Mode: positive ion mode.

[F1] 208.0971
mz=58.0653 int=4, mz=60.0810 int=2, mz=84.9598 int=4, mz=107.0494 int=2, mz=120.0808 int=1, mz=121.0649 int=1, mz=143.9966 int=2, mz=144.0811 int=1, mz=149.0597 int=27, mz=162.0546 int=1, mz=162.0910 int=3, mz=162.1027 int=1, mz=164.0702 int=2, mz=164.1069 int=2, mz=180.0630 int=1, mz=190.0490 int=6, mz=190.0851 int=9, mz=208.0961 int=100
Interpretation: C11H14NO3+; most likely C11H13NO3 as [M+H]+. No structure assigned. RT = 130 s.
Assigned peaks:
- 208.0961: C11H14NO3+ precursor
- 190.0851: C11H12NO2+ (H2O lost)
- 164.1069: C10H14NO+ (CO2 lost)
- 164.0702: C9H10NO2+ (C2H4O lost)
- 162.0910: C10H12NO+ (CH2O2 lost)
- 162.0546: C9H8NO2+ (C2H6O lost)
- 149.0597: C9H9O2+ (C2H5NO lost)
- 144.0811: C10H10N+ (CH2O2 + H2O lost)
- 121.0649: C8H9O+ (C3H5NO2 lost)
- 120.0808: C8H10N+ (C3H4O3 lost)
- 107.0494: C7H7O+
- 60.0810: C3H10N+
- 58.0653: C3H8N+

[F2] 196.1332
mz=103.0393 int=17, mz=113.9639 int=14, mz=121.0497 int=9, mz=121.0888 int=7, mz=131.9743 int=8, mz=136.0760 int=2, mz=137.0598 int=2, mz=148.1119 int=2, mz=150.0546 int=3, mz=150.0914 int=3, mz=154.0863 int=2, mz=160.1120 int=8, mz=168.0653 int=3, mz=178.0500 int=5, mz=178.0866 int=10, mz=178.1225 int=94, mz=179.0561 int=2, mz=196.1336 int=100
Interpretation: The ion is C11H18NO2+. RT = 136 s.
Assigned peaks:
- 196.1336: C11H18NO2+ precursor
- 178.1225: C11H16NO+ (H2O lost)
- 160.1120: C11H14N+ (2 H2O lost)

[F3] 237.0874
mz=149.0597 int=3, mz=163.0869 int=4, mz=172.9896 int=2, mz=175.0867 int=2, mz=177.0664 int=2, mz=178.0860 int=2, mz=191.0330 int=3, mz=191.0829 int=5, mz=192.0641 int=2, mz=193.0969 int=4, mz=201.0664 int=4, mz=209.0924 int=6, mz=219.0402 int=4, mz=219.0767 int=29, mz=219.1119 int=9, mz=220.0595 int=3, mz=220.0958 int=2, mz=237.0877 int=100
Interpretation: The ion is C11H13N2O4+. RT = 139 s.
Assigned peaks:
- 237.0877: C11H13N2O4+ precursor
- 220.0595: C11H10NO4+ (NH3 lost)
- 219.0767: C11H11N2O3+ (H2O lost)
- 209.0924: C10H13N2O3+ (CO lost)
- 201.0664: C11H9N2O2+ (2 H2O lost)
- 193.0969: C10H13N2O2+ (CO2 lost)
- 191.0829: C10H11N2O2+ (CH2O2 lost)
- 191.0330: C10H7O4+ (CH6N2 lost)
- 178.0860: C10H12NO2+ (CHNO2 lost)
- 177.0664: C9H9N2O2+ (C2H4O2 lost)
- 175.0867: C10H11N2O+ (CH2O3 lost)
- 163.0869: C9H11N2O+ (C2H2O3 lost)
- 149.0597: C9H9O2+ (C2H4N2O2 lost)

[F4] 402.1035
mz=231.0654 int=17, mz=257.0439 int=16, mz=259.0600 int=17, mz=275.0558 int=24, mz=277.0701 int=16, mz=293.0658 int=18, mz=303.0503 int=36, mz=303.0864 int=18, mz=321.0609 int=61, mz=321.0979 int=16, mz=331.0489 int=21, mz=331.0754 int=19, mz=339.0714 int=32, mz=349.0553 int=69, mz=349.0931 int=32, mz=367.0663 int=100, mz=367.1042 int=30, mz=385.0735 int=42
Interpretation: C16H20NO11+; most likely C16H16O11 as [M+NH4]+. No structure assigned. RT = 143 s.
Assigned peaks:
- 367.0663: C16H15O10+ (H2O + NH3 lost)
- 349.0553: C16H13O9+ (2 H2O + NH3 lost)
- 339.0714: C15H15O9+ (CH5NO2 lost)
- 321.0609: C15H13O8+ (CH7NO3 lost)
- 303.0503: C15H11O7+ (CH9NO4 lost)
- 293.0658: C14H13O7+
- 277.0701: C14H13O6+
- 275.0558: C14H11O6+
- 259.0600: C14H11O5+
- 257.0439: C14H9O5+
- 231.0654: C13H11O4+

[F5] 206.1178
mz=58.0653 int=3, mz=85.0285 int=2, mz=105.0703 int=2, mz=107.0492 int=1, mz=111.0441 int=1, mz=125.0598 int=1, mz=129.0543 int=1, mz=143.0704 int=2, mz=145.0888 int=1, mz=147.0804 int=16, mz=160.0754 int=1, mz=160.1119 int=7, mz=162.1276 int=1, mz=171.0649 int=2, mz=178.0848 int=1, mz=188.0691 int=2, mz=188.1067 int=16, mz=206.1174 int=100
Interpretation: The ion is C12H16NO2+. RT = 145 s.
Assigned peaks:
- 206.1174: C12H16NO2+ precursor
- 188.1067: C12H14NO+ (H2O lost)
- 162.1276: C11H16N+ (CO2 lost)
- 160.1119: C11H14N+ (CH2O2 lost)
- 160.0754: C10H10NO+ (C2H6O lost)
- 147.0804: C10H11O+ (C2H5NO lost)
- 125.0598: C7H9O2+ (C5H7N lost)
- 111.0441: C6H7O2+ (C6H9N lost)
- 107.0492: C7H7O+ (C5H9NO lost)
- 105.0703: C8H9+
- 85.0285: C4H5O2+
- 58.0653: C3H8N+

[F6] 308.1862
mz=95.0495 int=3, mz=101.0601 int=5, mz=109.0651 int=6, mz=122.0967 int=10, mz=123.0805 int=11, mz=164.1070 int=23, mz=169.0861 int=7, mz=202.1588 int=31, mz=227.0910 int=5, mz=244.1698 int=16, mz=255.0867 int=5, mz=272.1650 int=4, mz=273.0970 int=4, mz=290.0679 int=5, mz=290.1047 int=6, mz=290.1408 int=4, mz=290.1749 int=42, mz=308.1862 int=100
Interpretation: C17H26NO4+; most likely C17H25NO4 as [M+H]+. No structure assigned. RT = 167 s.
Assigned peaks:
- 308.1862: C17H26NO4+ precursor
- 290.1749: C17H24NO3+ (H2O lost)
- 272.1650: C17H22NO2+ (2 H2O lost)
- 244.1698: C16H22NO+ (CH2O2 + H2O lost)
- 202.1588: C14H20N+
- 169.0861: C9H13O3+
- 164.1070: C10H14NO+
- 123.0805: C8H11O+
- 122.0967: C8H12N+
- 109.0651: C7H9O+
- 101.0601: C5H9O2+
- 95.0495: C6H7O+

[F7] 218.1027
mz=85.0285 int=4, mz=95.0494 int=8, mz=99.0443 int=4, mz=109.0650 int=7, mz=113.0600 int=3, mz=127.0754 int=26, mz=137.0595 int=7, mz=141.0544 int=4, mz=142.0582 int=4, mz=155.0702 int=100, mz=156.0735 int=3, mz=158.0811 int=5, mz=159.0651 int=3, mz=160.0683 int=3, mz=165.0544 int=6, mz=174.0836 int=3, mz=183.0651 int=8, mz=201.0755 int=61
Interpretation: C9H16NO5+; most likely C9H12O5 as [M+NH4]+. No structure assigned. RT = 169 s.
Assigned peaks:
- 201.0755: C9H13O5+ (NH3 lost)
- 183.0651: C9H11O4+ (H2O + NH3 lost)
- 165.0544: C9H9O3+ (2 H2O + NH3 lost)
- 158.0811: C7H12NO3+ (C2H4O2 lost)
- 155.0702: C8H11O3+ (CH5NO2 lost)
- 137.0595: C8H9O2+ (CH7NO3 lost)
- 127.0754: C7H11O2+ (C2H5NO3 lost)
- 109.0650: C7H9O+
- 95.0494: C6H7O+

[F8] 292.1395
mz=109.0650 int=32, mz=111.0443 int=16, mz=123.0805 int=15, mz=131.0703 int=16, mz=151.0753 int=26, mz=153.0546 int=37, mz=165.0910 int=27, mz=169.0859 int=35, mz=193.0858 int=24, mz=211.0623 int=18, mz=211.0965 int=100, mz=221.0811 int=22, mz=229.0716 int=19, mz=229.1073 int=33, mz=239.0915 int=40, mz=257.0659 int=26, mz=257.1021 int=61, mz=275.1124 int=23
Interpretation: C12H22NO7+; most likely C12H18O7 as [M+NH4]+. No structure assigned. RT = 173 s.
Assigned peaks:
- 275.1124: C12H19O7+ (NH3 lost)
- 257.1021: C12H17O6+ (H2O + NH3 lost)
- 239.0915: C12H15O5+ (2 H2O + NH3 lost)
- 229.1073: C11H17O5+ (CH5NO2 lost)
- 229.0716: C10H13O6+ (C2H9NO lost)
- 221.0811: C12H13O4+ (H9NO3 lost)
- 211.0965: C11H15O4+ (CH7NO3 lost)
- 193.0858: C11H13O3+ (CH9NO4 lost)
- 169.0859: C9H13O3+
- 165.0910: C10H13O2+
- 153.0546: C8H9O3+
- 151.0753: C9H11O2+
- 131.0703: C6H11O3+
- 123.0805: C8H11O+
- 111.0443: C6H7O2+
- 109.0650: C7H9O+

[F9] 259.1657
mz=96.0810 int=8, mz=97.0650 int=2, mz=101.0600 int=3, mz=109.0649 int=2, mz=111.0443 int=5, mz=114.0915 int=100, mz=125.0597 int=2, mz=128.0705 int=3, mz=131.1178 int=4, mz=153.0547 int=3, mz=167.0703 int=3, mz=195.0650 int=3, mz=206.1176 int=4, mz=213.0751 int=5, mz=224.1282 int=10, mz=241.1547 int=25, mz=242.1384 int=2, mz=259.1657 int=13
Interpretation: C12H23N2O4+; most likely C12H22N2O4 as [M+H]+. No structure assigned. RT = 174 s.
Assigned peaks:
- 259.1657: C12H23N2O4+ precursor
- 241.1547: C12H21N2O3+ (H2O lost)
- 224.1282: C12H18NO3+ (H2O + NH3 lost)
- 206.1176: C12H16NO2+ (2 H2O + NH3 lost)
- 131.1178: C6H15N2O+
- 114.0915: C6H12NO+
- 111.0443: C6H7O2+
- 96.0810: C6H10N+
Structure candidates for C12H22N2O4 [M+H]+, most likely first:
- NC(=O)CCCCCNC(=O)CCCCC(=O)O (in silico) (15%)
- none of these (85%)

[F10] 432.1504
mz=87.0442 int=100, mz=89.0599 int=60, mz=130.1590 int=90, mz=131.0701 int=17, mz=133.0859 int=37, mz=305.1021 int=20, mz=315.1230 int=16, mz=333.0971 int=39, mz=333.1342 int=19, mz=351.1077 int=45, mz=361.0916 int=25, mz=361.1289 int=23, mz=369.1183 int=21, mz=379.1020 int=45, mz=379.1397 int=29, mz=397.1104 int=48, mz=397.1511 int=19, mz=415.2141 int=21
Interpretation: The ion is C18H26NO11+. RT = 185 s.
Assigned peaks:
- 397.1104: C18H21O10+ (H2O + NH3 lost)
- 379.1020: C18H19O9+ (2 H2O + NH3 lost)
- 369.1183: C17H21O9+ (CH5NO2 lost)
- 361.0916: C18H17O8+ (H9NO3 lost)
- 351.1077: C17H19O8+ (CH7NO3 lost)
- 333.0971: C17H17O7+ (CH9NO4 lost)
- 305.1021: C16H17O6+
- 133.0859: C6H13O3+
- 131.0701: C6H11O3+
- 89.0599: C4H9O2+
- 87.0442: C4H7O2+

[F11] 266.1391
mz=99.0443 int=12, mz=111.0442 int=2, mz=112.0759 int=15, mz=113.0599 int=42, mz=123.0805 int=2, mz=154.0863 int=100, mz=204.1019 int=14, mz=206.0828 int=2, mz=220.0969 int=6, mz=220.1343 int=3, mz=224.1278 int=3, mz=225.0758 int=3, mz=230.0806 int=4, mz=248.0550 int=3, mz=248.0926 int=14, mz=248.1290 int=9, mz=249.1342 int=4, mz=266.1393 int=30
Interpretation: The ion is C14H20NO4+. RT = 201 s.
Assigned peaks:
- 266.1393: C14H20NO4+ precursor
- 248.1290: C14H18NO3+ (H2O lost)
- 220.0969: C12H14NO3+ (C2H6O lost)
- 204.1019: C12H14NO2+ (C2H6O2 lost)
- 154.0863: C8H12NO2+
- 113.0599: C6H9O2+
- 112.0759: C6H10NO+
- 99.0443: C5H7O2+

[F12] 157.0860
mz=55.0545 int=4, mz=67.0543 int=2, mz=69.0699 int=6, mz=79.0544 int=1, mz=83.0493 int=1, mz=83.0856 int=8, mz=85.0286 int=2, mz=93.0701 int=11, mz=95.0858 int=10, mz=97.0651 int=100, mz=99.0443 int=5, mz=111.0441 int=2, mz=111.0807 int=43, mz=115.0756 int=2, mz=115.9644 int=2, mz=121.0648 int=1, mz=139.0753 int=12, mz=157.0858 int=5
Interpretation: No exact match. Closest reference: Monomethyl glutaric acid, COC(=O)CCCC(=O)O ([M+H-H2O]+ 129.0546), shifted by +28.0313 (+C2H4). (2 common, 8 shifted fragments) That gives C8H13O3+. The link is tentative. RT = 205 s.
Assigned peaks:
- 157.0858: C8H13O3+ precursor
- 139.0753: C8H11O2+ (H2O lost)
- 111.0807: C7H11O+ (CH2O2 lost)
- 111.0441: C6H7O2+ (C2H6O lost)
- 99.0443: C5H7O2+ (C3H6O lost)
- 97.0651: C6H9O+ (C2H4O2 lost)
- 95.0858: C7H11+ (CH2O3 lost)
- 93.0701: C7H9+ (CH2O2 + H2O lost)
- 85.0286: C4H5O2+ (C4H8O lost)
- 83.0856: C6H11+ (C2H2O3 lost)
- 83.0493: C5H7O+ (C3H6O2 lost)
- 67.0543: C5H7+ (C3H6O3 lost)
- 55.0545: C4H7+

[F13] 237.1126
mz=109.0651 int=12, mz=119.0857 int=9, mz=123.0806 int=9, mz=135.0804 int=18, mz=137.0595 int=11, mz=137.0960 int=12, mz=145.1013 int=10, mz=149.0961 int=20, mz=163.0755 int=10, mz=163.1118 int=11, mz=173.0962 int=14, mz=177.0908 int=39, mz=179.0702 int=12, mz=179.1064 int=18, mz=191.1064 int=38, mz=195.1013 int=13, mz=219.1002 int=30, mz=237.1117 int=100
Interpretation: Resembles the [M+H-H2O]+ spectrum of artemisinin (CC1CCC2C(C)C(=O)OC3OC4(C)CCC1C32OO4, m/z 265.1434); the precursor differs by -C2H4. (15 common, 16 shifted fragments) Ion formula C13H17O4+. The scaffold is a hypothesis. RT = 216 s.
Assigned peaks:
- 237.1117: C13H17O4+ precursor
- 219.1002: C13H15O3+ (H2O lost)
- 191.1064: C12H15O2+ (CH2O2 lost)
- 179.1064: C11H15O2+ (C2H2O2 lost)
- 179.0702: C10H11O3+ (C3H6O lost)
- 177.0908: C11H13O2+ (C2H4O2 lost)
- 173.0962: C12H13O+ (CH2O2 + H2O lost)
- 163.1118: C11H15O+ (C2H2O3 lost)
- 163.0755: C10H11O2+ (C3H6O2 lost)
- 149.0961: C10H13O+ (C3H4O3 lost)
- 145.1013: C11H13+ (C2H4O4 lost)
- 137.0595: C8H9O2+
- 135.0804: C9H11O+
- 123.0806: C8H11O+
- 119.0857: C9H11+
- 109.0651: C7H9O+

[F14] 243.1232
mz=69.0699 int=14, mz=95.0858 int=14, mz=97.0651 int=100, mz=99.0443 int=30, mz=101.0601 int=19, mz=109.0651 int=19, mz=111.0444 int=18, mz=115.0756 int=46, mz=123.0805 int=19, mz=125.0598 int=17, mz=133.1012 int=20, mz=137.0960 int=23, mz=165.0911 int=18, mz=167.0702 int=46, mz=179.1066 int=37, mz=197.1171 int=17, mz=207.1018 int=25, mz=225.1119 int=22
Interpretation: The ion is C12H19O5+. RT = 220 s.
Assigned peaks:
- 225.1119: C12H17O4+ (H2O lost)
- 207.1018: C12H15O3+ (2 H2O lost)
- 197.1171: C11H17O3+ (CH2O2 lost)
- 179.1066: C11H15O2+ (CH2O2 + H2O lost)
- 167.0702: C9H11O3+ (C3H8O2 lost)
- 165.0911: C10H13O2+ (C2H6O3 lost)
- 137.0960: C9H13O+
- 133.1012: C10H13+
- 125.0598: C7H9O2+
- 123.0805: C8H11O+
- 115.0756: C6H11O2+
- 111.0444: C6H7O2+
- 109.0651: C7H9O+
- 101.0601: C5H9O2+
- 99.0443: C5H7O2+
- 97.0651: C6H9O+
- 95.0858: C7H11+
- 69.0699: C5H9+

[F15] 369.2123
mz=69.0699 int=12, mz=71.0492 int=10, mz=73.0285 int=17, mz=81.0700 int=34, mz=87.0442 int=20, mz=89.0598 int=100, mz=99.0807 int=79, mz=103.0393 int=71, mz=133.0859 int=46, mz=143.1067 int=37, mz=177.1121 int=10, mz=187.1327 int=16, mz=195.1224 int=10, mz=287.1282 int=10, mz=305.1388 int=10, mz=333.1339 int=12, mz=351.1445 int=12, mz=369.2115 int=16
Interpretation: C16H33O9+; most likely C16H32O9 as [M+H]+. No structure assigned. RT = 222 s.
Assigned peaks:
- 369.2115: C16H33O9+ precursor
- 195.1224: C8H19O5+
- 187.1327: C10H19O3+
- 177.1121: C8H17O4+
- 143.1067: C8H15O2+
- 133.0859: C6H13O3+
- 103.0393: C4H7O3+
- 99.0807: C6H11O+
- 89.0598: C4H9O2+
- 87.0442: C4H7O2+
- 81.0700: C6H9+
- 73.0285: C3H5O2+
- 71.0492: C4H7O+
- 69.0699: C5H9+

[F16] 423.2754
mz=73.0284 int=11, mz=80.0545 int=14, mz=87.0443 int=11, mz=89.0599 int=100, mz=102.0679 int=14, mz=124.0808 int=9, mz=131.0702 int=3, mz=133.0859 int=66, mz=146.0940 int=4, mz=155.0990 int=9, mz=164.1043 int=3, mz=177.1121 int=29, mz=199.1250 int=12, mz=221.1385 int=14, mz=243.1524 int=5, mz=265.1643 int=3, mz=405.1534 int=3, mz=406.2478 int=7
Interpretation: Unassigned. RT = 234 s

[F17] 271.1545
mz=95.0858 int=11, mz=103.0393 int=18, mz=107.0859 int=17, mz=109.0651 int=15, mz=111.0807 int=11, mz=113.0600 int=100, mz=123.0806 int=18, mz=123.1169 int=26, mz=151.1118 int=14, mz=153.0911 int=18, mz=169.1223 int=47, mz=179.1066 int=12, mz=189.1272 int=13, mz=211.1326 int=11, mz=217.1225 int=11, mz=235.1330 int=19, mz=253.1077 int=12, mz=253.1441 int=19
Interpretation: C14H23O5+; most likely C14H22O5 as [M+H]+. No structure assigned. RT = 237 s.
Assigned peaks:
- 253.1441: C14H21O4+ (H2O lost)
- 235.1330: C14H19O3+ (2 H2O lost)
- 217.1225: C14H17O2+ (3 H2O lost)
- 211.1326: C12H19O3+ (C2H4O2 lost)
- 189.1272: C13H17O+ (CH6O4 lost)
- 179.1066: C11H15O2+ (C3H8O3 lost)
- 169.1223: C10H17O2+
- 153.0911: C9H13O2+
- 151.1118: C10H15O+
- 123.1169: C9H15+
- 123.0806: C8H11O+
- 113.0600: C6H9O2+
- 111.0807: C7H11O+
- 109.0651: C7H9O+
- 107.0859: C8H11+
- 103.0393: C4H7O3+
- 95.0858: C7H11+

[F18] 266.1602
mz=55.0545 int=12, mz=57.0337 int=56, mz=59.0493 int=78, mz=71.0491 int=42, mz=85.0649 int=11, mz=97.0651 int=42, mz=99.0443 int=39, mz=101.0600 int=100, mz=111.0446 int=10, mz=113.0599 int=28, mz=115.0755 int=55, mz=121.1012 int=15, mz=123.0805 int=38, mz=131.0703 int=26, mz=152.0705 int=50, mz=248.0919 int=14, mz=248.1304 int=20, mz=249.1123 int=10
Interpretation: The ion is C11H24NO6+. RT = 239 s.
Assigned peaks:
- 152.0705: C8H10NO2+
- 131.0703: C6H11O3+
- 123.0805: C8H11O+
- 121.1012: C9H13+
- 115.0755: C6H11O2+
- 113.0599: C6H9O2+
- 111.0446: C6H7O2+
- 101.0600: C5H9O2+
- 99.0443: C5H7O2+
- 97.0651: C6H9O+
- 85.0649: C5H9O+
- 71.0491: C4H7O+
- 59.0493: C3H7O+
- 57.0337: C3H5O+
- 55.0545: C4H7+

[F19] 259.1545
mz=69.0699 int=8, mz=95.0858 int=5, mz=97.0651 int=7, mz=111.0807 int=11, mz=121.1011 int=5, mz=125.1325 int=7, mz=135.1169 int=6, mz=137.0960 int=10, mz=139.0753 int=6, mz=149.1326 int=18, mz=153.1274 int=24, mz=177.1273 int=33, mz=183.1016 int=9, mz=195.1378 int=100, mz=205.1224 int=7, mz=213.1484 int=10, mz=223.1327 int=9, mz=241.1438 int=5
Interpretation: C13H23O5+; most likely C13H22O5 as [M+H]+. No structure assigned. RT = 271 s.
Assigned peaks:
- 241.1438: C13H21O4+ (H2O lost)
- 223.1327: C13H19O3+ (2 H2O lost)
- 213.1484: C12H21O3+ (CH2O2 lost)
- 205.1224: C13H17O2+ (3 H2O lost)
- 195.1378: C12H19O2+ (CH2O2 + H2O lost)
- 183.1016: C10H15O3+ (C3H8O2 lost)
- 177.1273: C12H17O+ (CH6O4 lost)
- 153.1274: C10H17O+
- 149.1326: C11H17+
- 139.0753: C8H11O2+
- 137.0960: C9H13O+
- 135.1169: C10H15+
- 125.1325: C9H17+
- 121.1011: C9H13+
- 111.0807: C7H11O+
- 97.0651: C6H9O+
- 95.0858: C7H11+
- 69.0699: C5H9+

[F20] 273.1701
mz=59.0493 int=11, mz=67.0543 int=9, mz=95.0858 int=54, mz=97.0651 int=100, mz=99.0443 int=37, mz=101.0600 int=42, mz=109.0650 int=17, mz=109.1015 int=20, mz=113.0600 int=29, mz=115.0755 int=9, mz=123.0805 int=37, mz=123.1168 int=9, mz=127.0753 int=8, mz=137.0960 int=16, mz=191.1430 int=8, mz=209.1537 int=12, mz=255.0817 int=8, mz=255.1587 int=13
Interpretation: C14H25O5+; most likely C14H24O5 as [M+H]+. No structure assigned. RT = 272 s.
Assigned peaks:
- 255.1587: C14H23O4+ (H2O lost)
- 209.1537: C13H21O2+ (CH2O2 + H2O lost)
- 191.1430: C13H19O+ (CH6O4 lost)
- 137.0960: C9H13O+
- 127.0753: C7H11O2+
- 123.1168: C9H15+
- 123.0805: C8H11O+
- 115.0755: C6H11O2+
- 113.0600: C6H9O2+
- 109.1015: C8H13+
- 109.0650: C7H9O+
- 101.0600: C5H9O2+
- 99.0443: C5H7O2+
- 97.0651: C6H9O+
- 95.0858: C7H11+
- 67.0543: C5H7+
- 59.0493: C3H7O+

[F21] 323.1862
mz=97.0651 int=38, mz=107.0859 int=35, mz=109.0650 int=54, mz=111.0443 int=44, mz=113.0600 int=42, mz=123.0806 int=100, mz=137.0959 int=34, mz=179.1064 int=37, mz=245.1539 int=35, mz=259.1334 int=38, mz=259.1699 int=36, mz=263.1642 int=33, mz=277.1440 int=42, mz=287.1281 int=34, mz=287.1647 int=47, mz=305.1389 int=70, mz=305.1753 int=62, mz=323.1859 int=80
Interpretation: The ion is C18H27O5+. RT = 280 s.
Assigned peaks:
- 323.1859: C18H27O5+ precursor
- 305.1753: C18H25O4+ (H2O lost)
- 287.1647: C18H23O3+ (2 H2O lost)
- 277.1440: C16H21O4+ (C2H6O lost)
- 263.1642: C16H23O3+ (C2H4O2 lost)
- 259.1699: C17H23O2+ (CH2O2 + H2O lost)
- 259.1334: C16H19O3+ (C2H8O2 lost)
- 245.1539: C16H21O2+ (C2H6O3 lost)
- 179.1064: C11H15O2+
- 137.0959: C9H13O+
- 123.0806: C8H11O+
- 113.0600: C6H9O2+
- 111.0443: C6H7O2+
- 109.0650: C7H9O+
- 107.0859: C8H11+
- 97.0651: C6H9O+

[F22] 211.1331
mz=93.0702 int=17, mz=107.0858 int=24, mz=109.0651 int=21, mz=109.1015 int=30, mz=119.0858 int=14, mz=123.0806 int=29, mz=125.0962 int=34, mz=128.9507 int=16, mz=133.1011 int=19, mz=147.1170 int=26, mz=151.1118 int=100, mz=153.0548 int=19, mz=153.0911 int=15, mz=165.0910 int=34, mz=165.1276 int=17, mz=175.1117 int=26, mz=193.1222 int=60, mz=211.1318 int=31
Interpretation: Level 3: related to the [M+H]+ ion of Methyl jasmonate, CCC=CCC1C(=O)CCC1CC(=O)OC, with -CH2 (-14.0157 Da). 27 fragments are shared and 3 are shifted. That gives C12H18O3 ([M+H]+). Treat the relationship as a lead only. RT = 283 s.
Assigned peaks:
- 211.1318: C12H19O3+ precursor
- 193.1222: C12H17O2+ (H2O lost)
- 175.1117: C12H15O+ (2 H2O lost)
- 165.1276: C11H17O+ (CH2O2 lost)
- 165.0910: C10H13O2+ (C2H6O lost)
- 151.1118: C10H15O+ (C2H4O2 lost)
- 147.1170: C11H15+ (CH2O2 + H2O lost)
- 133.1011: C10H13+ (C2H6O3 lost)
- 123.0806: C8H11O+ (C4H8O2 lost)
- 119.0858: C9H11+ (C3H8O3 lost)
- 109.1015: C8H13+
- 109.0651: C7H9O+
- 107.0858: C8H11+
- 93.0702: C7H9+

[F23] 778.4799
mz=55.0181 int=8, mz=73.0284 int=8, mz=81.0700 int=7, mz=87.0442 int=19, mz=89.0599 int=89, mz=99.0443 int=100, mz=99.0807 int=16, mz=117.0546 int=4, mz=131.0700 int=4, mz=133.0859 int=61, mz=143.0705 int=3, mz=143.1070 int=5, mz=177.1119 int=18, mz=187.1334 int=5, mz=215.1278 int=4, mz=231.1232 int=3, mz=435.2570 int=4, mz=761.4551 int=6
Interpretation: C35H72NO17+; most likely C35H68O17 as [M+NH4]+. No structure assigned. RT = 298 s.
Assigned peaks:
- 761.4551: C35H69O17+ (NH3 lost)
- 187.1334: C10H19O3+
- 177.1119: C8H17O4+
- 143.1070: C8H15O2+
- 133.0859: C6H13O3+
- 131.0700: C6H11O3+
- 117.0546: C5H9O3+
- 99.0807: C6H11O+
- 99.0443: C5H7O2+
- 89.0599: C4H9O2+
- 87.0442: C4H7O2+
- 81.0700: C6H9+
- 73.0284: C3H5O2+
- 55.0181: C3H3O+
Structure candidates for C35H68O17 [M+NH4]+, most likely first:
- C#CCOCCOCCOCCOCCOCCOCCOCCOCCOCCOCCOCCOCCOCCOCCOCCOCCO (16%)
- none of these (84%)

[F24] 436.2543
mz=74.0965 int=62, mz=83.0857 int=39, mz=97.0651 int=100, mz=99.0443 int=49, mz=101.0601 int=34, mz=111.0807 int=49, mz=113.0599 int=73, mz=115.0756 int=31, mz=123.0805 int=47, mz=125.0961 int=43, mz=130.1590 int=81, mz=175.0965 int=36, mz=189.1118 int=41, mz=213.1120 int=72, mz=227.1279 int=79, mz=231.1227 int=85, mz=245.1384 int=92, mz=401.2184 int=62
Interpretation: The ion is C20H38NO9+. RT = 308 s.
Assigned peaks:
- 401.2184: C20H33O8+ (H2O + NH3 lost)
- 245.1384: C12H21O5+
- 231.1227: C11H19O5+
- 227.1279: C12H19O4+
- 213.1120: C11H17O4+
- 189.1118: C9H17O4+
- 175.0965: C8H15O4+
- 125.0961: C8H13O+
- 123.0805: C8H11O+
- 115.0756: C6H11O2+
- 113.0599: C6H9O2+
- 111.0807: C7H11O+
- 101.0601: C5H9O2+
- 99.0443: C5H7O2+
- 97.0651: C6H9O+
- 83.0857: C6H11+

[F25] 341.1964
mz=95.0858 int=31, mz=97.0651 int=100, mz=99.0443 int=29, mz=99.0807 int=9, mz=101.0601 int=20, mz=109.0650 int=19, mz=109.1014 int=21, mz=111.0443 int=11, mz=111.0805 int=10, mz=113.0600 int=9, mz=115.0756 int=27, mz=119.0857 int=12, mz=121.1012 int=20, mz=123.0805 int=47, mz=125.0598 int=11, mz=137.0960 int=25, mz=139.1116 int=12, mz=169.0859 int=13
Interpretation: Tentative composition C18H29O6+. RT = 316 s.
Assigned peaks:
- 169.0859: C9H13O3+
- 139.1116: C9H15O+
- 137.0960: C9H13O+
- 125.0598: C7H9O2+
- 123.0805: C8H11O+
- 121.1012: C9H13+
- 119.0857: C9H11+
- 115.0756: C6H11O2+
- 113.0600: C6H9O2+
- 111.0805: C7H11O+
- 111.0443: C6H7O2+
- 109.1014: C8H13+
- 109.0650: C7H9O+
- 101.0601: C5H9O2+
- 99.0807: C6H11O+
- 99.0443: C5H7O2+
- 97.0651: C6H9O+
- 95.0858: C7H11+

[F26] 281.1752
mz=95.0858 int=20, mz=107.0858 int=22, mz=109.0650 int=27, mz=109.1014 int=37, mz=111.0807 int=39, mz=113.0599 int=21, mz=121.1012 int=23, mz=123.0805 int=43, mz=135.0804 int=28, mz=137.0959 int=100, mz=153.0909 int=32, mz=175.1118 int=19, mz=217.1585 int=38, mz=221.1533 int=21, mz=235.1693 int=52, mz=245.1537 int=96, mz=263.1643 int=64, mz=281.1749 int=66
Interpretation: Level 3: related to the [M+H-H2O]+ ion of artemisinin, CC1CCC2C(C)C(=O)OC3OC4(C)CCC1C32OO4, with +CH4 (+16.0313 Da). (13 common, 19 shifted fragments) That gives C16H25O4+. The formula is firmer than the structure. RT = 317 s.
Assigned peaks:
- 281.1749: C16H25O4+ precursor
- 263.1643: C16H23O3+ (H2O lost)
- 245.1537: C16H21O2+ (2 H2O lost)
- 235.1693: C15H23O2+ (CH2O2 lost)
- 221.1533: C14H21O2+ (C2H4O2 lost)
- 217.1585: C15H21O+ (CH2O2 + H2O lost)
- 175.1118: C12H15O+
- 137.0959: C9H13O+
- 135.0804: C9H11O+
- 123.0805: C8H11O+
- 121.1012: C9H13+
- 111.0807: C7H11O+
- 109.1014: C8H13+
- 109.0650: C7H9O+
- 107.0858: C8H11+
- 95.0858: C7H11+

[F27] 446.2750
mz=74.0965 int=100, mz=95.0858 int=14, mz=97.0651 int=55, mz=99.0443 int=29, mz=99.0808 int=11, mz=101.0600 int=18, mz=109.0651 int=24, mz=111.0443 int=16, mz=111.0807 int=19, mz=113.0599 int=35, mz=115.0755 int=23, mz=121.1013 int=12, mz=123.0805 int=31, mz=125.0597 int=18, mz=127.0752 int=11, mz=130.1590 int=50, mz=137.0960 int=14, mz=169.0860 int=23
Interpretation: The ion is C22H40NO8+. RT = 340 s.
Assigned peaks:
- 169.0860: C9H13O3+
- 137.0960: C9H13O+
- 127.0752: C7H11O2+
- 125.0597: C7H9O2+
- 123.0805: C8H11O+
- 121.1013: C9H13+
- 115.0755: C6H11O2+
- 113.0599: C6H9O2+
- 111.0807: C7H11O+
- 111.0443: C6H7O2+
- 109.0651: C7H9O+
- 101.0600: C5H9O2+
- 99.0808: C6H11O+
- 99.0443: C5H7O2+
- 97.0651: C6H9O+
- 95.0858: C7H11+

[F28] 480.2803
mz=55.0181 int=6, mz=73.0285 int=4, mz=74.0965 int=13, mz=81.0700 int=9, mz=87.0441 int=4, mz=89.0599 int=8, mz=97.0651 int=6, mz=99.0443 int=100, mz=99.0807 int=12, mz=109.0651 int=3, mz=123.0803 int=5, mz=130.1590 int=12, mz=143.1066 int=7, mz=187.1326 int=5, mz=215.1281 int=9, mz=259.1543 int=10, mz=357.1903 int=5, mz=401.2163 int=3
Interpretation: C22H42NO10+; most likely C22H38O10 as [M+NH4]+. No structure assigned. RT = 350 s.
Assigned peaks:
- 259.1543: C13H23O5+
- 215.1281: C11H19O4+
- 187.1326: C10H19O3+
- 143.1066: C8H15O2+
- 123.0803: C8H11O+
- 99.0807: C6H11O+
- 99.0443: C5H7O2+
- 97.0651: C6H9O+
- 89.0599: C4H9O2+
- 87.0441: C4H7O2+
- 81.0700: C6H9+
- 55.0181: C3H3O+

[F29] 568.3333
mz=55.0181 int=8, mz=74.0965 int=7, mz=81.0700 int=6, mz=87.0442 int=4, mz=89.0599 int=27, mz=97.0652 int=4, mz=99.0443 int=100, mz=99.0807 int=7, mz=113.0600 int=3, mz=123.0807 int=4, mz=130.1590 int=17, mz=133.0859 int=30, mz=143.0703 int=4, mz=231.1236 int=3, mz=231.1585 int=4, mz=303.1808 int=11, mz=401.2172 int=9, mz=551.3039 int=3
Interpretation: C26H50NO12+; most likely C26H46O12 as [M+NH4]+. No structure assigned. RT = 351 s.
Assigned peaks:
- 303.1808: C15H27O6+
- 231.1585: C12H23O4+
- 143.0703: C7H11O3+
- 133.0859: C6H13O3+
- 99.0807: C6H11O+
- 99.0443: C5H7O2+
- 89.0599: C4H9O2+
- 81.0700: C6H9+
- 55.0181: C3H3O+

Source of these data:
Organism listed for the study: Cyanobacteria
MS platform: Q Exactive
Preparation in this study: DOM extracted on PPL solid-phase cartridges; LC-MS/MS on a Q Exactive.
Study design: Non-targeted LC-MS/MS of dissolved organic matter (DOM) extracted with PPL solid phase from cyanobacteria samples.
Material: dissolved organic matter PPL extract
Extract: PPL solid phase extraction
Data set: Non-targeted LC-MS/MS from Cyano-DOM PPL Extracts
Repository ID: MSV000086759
